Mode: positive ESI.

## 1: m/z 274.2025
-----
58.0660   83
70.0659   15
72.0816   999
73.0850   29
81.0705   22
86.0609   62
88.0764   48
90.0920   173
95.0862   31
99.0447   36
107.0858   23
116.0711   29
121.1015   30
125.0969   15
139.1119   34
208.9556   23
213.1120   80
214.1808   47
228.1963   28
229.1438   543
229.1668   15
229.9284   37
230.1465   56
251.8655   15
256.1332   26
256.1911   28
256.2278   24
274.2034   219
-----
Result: Tentative composition C14H28NO4+. Confidence 0.72. tR 3.0 min.
Fragment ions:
- m/z 58.0660 C3H8N+
- m/z 72.0816 C4H10N+
- m/z 86.0609 C4H8NO+ (loss of C10H20O3)
- m/z 88.0764 C4H10NO+ (loss of C10H18O3)
- m/z 90.0920 C4H12NO+ (loss of C10H16O3)
- m/z 214.1808 C12H24NO2+ (loss of C2H4O2)
- m/z 229.1438 C12H21O4+ (loss of C2H7N)
- m/z 274.2034 C14H28NO4+ precursor

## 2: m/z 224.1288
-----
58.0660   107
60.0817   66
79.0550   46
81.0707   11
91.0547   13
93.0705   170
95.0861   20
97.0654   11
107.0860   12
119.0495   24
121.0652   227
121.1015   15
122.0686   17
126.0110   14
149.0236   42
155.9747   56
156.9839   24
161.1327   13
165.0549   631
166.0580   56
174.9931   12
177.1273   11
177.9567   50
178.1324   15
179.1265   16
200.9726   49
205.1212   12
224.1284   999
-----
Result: Composition C12H18NO3+; not identified further. Confidence 1.00. tR 3.3 min.
Fragment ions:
- m/z 58.0660 C3H8N+ (loss of C9H10O3)
- m/z 60.0817 C3H10N+ (loss of C9H8O3)
- m/z 79.0550 C6H7+ (loss of C6H11NO3)
- m/z 93.0705 C7H9+ (loss of C5H9NO3)
- m/z 121.0652 C8H9O+ (loss of C4H9NO2)
- m/z 165.0549 C9H9O3+ (loss of C3H9N)
- m/z 224.1284 C12H18NO3+ precursor

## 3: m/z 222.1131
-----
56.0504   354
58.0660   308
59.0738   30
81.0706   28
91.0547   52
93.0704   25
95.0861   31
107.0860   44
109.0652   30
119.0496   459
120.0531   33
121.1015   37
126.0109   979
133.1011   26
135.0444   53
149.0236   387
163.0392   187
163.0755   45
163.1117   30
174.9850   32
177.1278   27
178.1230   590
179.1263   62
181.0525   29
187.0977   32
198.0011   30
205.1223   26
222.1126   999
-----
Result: Composition C12H16NO3+; not identified further. Confidence 0.95. tR 3.2 min.
Fragment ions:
- m/z 56.0504 C3H6N+ (loss of C9H10O3)
- m/z 58.0660 C3H8N+ (loss of C9H8O3)
- m/z 91.0547 C7H7+ (loss of C5H9NO3)
- m/z 107.0860 C8H11+ (loss of C4H5NO3)
- m/z 119.0496 C8H7O+ (loss of C4H9NO2)
- m/z 135.0444 C8H7O2+ (loss of C4H9NO)
- m/z 149.0236 C8H5O3+ (loss of C4H11N)
- m/z 163.0392 C9H7O3+ (loss of C3H9N)
- m/z 163.0755 C10H11O2+ (loss of C2H5NO)
- m/z 178.1230 C11H16NO+ (loss of CO2)
- m/z 222.1126 C12H16NO3+ precursor

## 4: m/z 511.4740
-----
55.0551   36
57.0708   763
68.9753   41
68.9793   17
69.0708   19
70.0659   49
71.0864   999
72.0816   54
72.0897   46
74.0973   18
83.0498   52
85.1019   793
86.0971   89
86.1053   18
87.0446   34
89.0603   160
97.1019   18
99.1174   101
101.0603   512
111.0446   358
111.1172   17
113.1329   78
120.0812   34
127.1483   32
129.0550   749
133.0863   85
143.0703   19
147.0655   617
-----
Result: Composition C32H63O4+; not identified further. Likely class: Fatty Acyls. Confidence 0.98. tR 3.0 min.
Fragment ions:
- m/z 57.0708 C4H9+
- m/z 71.0864 C5H11+
- m/z 83.0498 C5H7O+
- m/z 85.1019 C6H13+
- m/z 99.1174 C7H15+
- m/z 101.0603 C5H9O2+
- m/z 111.0446 C6H7O2+
- m/z 113.1329 C8H17+
- m/z 129.0550 C6H9O3+
- m/z 147.0655 C6H11O4+

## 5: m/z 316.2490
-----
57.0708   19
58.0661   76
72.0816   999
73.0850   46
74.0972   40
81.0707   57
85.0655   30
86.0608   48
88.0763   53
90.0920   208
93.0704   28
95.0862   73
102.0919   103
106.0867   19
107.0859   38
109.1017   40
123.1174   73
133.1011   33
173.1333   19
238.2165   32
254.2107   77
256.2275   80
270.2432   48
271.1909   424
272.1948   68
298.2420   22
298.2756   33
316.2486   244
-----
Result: Composition C17H34NO4+; not identified further. Confidence 0.99. tR 3.3 min.
Fragment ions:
- m/z 58.0661 C3H8N+
- m/z 72.0816 C4H10N+
- m/z 81.0707 C6H9+
- m/z 86.0608 C4H8NO+
- m/z 88.0763 C4H10NO+
- m/z 90.0920 C4H12NO+
- m/z 95.0862 C7H11+
- m/z 102.0919 C5H12NO+
- m/z 123.1174 C9H15+ (loss of C8H19NO4)
- m/z 256.2275 C15H30NO2+ (loss of C2H4O2)
- m/z 270.2432 C16H32NO2+ (loss of CH2O2)
- m/z 271.1909 C15H27O4+ (loss of C2H7N)
- m/z 316.2486 C17H34NO4+ precursor

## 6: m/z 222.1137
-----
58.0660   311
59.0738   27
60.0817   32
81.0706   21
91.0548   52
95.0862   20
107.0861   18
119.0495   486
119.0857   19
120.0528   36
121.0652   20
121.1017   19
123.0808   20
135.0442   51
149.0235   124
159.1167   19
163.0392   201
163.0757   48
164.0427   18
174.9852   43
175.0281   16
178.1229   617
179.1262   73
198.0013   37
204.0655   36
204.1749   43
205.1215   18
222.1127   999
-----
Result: Composition C12H16NO3+; not identified further. Confidence 1.00. tR 3.0 min.
Structure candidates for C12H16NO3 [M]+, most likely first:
- C[N+](C)(C)CC(=O)c1ccc(C(=O)O)cc1 (in silico) 0.09
- C[N+](C)(C)C(C(=O)O)C(=O)c1ccccc1 (in silico) 0.07
- other 0.84
Fragment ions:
- m/z 58.0660 C3H8N+ (loss of C9H8O3)
- m/z 60.0817 C3H10N+ (loss of C9H6O3)
- m/z 91.0548 C7H7+ (loss of C5H9NO3)
- m/z 119.0495 C8H7O+ (loss of C4H9NO2)
- m/z 135.0442 C8H7O2+ (loss of C4H9NO)
- m/z 149.0235 C8H5O3+ (loss of C4H11N)
- m/z 163.0392 C9H7O3+ (loss of C3H9N)
- m/z 163.0757 C10H11O2+ (loss of C2H5NO)
- m/z 178.1229 C11H16NO+ (loss of CO2)
- m/z 222.1127 C12H16NO3+ precursor

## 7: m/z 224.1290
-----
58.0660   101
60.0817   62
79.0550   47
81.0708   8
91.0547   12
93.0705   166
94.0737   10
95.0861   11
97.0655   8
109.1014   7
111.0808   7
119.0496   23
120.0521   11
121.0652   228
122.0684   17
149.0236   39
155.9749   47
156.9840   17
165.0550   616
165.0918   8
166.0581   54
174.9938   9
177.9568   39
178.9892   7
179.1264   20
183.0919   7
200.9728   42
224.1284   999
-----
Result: Composition C12H18NO3+; not identified further. Confidence 1.00. tR 3.1 min.
Fragment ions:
- m/z 58.0660 C3H8N+ (loss of C9H10O3)
- m/z 60.0817 C3H10N+ (loss of C9H8O3)
- m/z 79.0550 C6H7+ (loss of C6H11NO3)
- m/z 93.0705 C7H9+ (loss of C5H9NO3)
- m/z 121.0652 C8H9O+ (loss of C4H9NO2)
- m/z 165.0550 C9H9O3+ (loss of C3H9N)
- m/z 224.1284 C12H18NO3+ precursor

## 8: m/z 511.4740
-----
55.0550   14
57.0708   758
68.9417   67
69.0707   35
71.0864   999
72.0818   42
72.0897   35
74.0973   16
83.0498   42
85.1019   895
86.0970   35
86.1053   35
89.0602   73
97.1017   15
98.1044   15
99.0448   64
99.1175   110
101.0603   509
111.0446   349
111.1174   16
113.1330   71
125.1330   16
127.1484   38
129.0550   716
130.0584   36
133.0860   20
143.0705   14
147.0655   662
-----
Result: Composition C32H63O4+; not identified further. Likely class: Fatty Acyls. Confidence 0.98. tR 3.2 min.
Fragment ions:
- m/z 57.0708 C4H9+
- m/z 71.0864 C5H11+
- m/z 83.0498 C5H7O+
- m/z 85.1019 C6H13+
- m/z 99.0448 C5H7O2+
- m/z 99.1175 C7H15+
- m/z 101.0603 C5H9O2+
- m/z 111.0446 C6H7O2+
- m/z 113.1330 C8H17+
- m/z 129.0550 C6H9O3+
- m/z 147.0655 C6H11O4+

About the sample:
Organism: Mus musculus
Acquired on: Q Exactive Plus
Strain: Neuro-2a
Treatment: acetamiprid
Material: cells
Study: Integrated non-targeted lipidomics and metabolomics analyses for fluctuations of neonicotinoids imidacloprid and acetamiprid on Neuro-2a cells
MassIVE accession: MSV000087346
